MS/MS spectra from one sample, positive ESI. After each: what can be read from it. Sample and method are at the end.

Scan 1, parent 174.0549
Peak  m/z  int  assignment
1  146.060  100  C9H8NO+ (loss of CO)
2  118.065  53  C8H8N+ (loss of C2O2)
3  85.029  22  C4H5O2+ (loss of C6H3N)
4  128.016  15
5  86.006  15
6  70.065  14
7  174.055  12  C10H8NO2+ (precursor)
8  145.052  12  C9H7NO+•
9  132.011  10
10  60.056  9
11  91.054  8  C7H7+ (loss of C3HNO2)
12  116.070  7
ID: Composition C10H8NO2+; not identified further. (p = 1.00). Elutes at 0.6 min.

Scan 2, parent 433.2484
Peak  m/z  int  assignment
1  86.096  100  C5H12N+
2  147.112  52  C6H15N2O2+
3  70.065  41  C4H8N+
4  433.247  36  C19H37N4O5S+ (precursor)
5  129.102  35  C6H13N2O+
6  84.081  31  C5H10N+
7  130.086  22  C6H12NO2+
8  260.196  9  C12H26N3O3+
9  136.075  8  C8H10NO+
10  110.071  7  C5H8N3+
11  319.221  6
12  257.262  5
13  60.045  5  C2H6NO+
14  65.052  4
ID: Ion C19H37N4O5S+, likely [M+H]+ of C19H36N4O5S; structure open. Class: Polypeptides. (p = 0.90). Elutes at 2.3 min.

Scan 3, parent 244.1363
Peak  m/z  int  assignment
1  244.136  100  C12H22NO2S+ (precursor)
2  93.070  93  C7H9+
3  121.101  87  C9H13+
4  140.143  83  C9H18N+
5  132.011  76  C4H6NO2S+
6  81.070  66  C6H9+
7  79.054  55  C6H7+
8  155.088  52  C9H15S+ (loss of C3H7NO2)
9  73.011  44  C3H5S+
10  67.054  42  C5H7+
11  95.086  37  C7H11+
12  198.131  29  C11H20NS+ (loss of CH2O2)
13  86.006  29  C3H4NS+
14  76.022  24  C2H6NS+
15  86.990  13  C3H3OS+
16  123.117  13  C9H15+
17  55.055  12  C4H7+
18  227.111  11  C12H19O2S+ (loss of NH3)
ID: Composition C12H22NO2S+; not identified further. Class: Carboxylic acids and derivatives. (p = 0.98). Elutes at 4.1 min.

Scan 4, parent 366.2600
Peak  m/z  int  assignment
1  138.055  100  C7H8NO2+
2  168.065  25
3  91.911  9
4  90.976  8
5  184.158  8
6  204.087  7
7  126.055  7  C6H8NO2+
8  240.159  6  C13H22NO3+
9  162.189  6
10  110.027  6
ID: Composition C19H37NNaO4+; not identified further. Another ion of the same compound would help confirm this. (p = 0.95). Elutes at 5.1 min.

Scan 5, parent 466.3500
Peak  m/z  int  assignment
1  85.028  100  C4H5O2+
2  466.351  73  C27H48NO5+ (precursor)
3  325.277  12
4  60.081  11  C3H10N+
5  104.107  8  C5H14NO+
6  110.955  8
ID: CAR 20:3;O, C27H47NO5, [M+H]+; acylcarnitine by its class-specific fragments. Elutes at 6.1 min.

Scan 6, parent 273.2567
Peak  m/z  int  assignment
1  273.257  100  C20H33+ (precursor)
2  149.132  45  C11H17+
3  95.085  41  C7H11+
4  109.101  28  C8H13+
5  107.085  24  C8H11+
6  121.101  23  C9H13+
7  135.116  23  C10H15+
8  81.070  15  C6H9+
9  84.960  14
10  163.147  11  C12H19+
11  119.085  11  C9H11+
12  93.070  11  C7H9+
13  69.070  10  C5H9+
14  83.085  9  C6H11+
15  177.165  9
16  189.163  8  C14H21+ (loss of C6H12)
17  161.132  8  C12H17+
18  123.117  8  C9H15+
ID: The ion is best explained as C20H33+. Elutes at 6.4 min.

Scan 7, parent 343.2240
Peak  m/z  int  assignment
1  343.224  100  C20H32NaO3+ (precursor)
2  325.214  43  C20H30NaO2+ (loss of H2O)
3  216.058  7
4  157.837  7
5  133.046  6
ID: Composition C20H32NaO3+; not identified further. (p = 0.94). Elutes at 6.4 min.
Possible structures for C20H32O3 [M+Na]+ (probability): C=CC(C)(O)CCC1C(=C)CCC2C(C)(C(=O)O)CCCC12C: 0.11 | other: 0.89

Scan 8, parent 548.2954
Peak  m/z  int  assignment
1  207.998  100  C3H8NNaO6P+
2  184.073  94
3  104.107  86  C5H14NO+
4  461.264  75
5  341.305  57  C21H41O3+
6  120.966  53
7  443.251  32
8  548.291  24  C24H48NNaO9P+ (precursor)
9  86.096  22  C5H12N+
10  195.002  19  C3H9NaO6P+
11  71.086  9  C5H11+
12  110.021  8  C3H5NNaO2+
13  125.000  8
14  342.309  7
15  462.265  7
16  176.993  7
17  57.070  6  C4H9+
18  491.357  6
ID: Composition C24H48NNaO9P+; not identified further. Class: Glycerophospholipids. (p = 0.93). Elutes at 6.7 min.

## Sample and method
Organism: Mus musculus
Mass spectrometer: Q Exactive
Preparation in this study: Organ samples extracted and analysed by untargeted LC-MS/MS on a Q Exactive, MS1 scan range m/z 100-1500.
Sex: female
Study: ABX 3D Mouse Plates 22-28
Keywords: 3DMouse
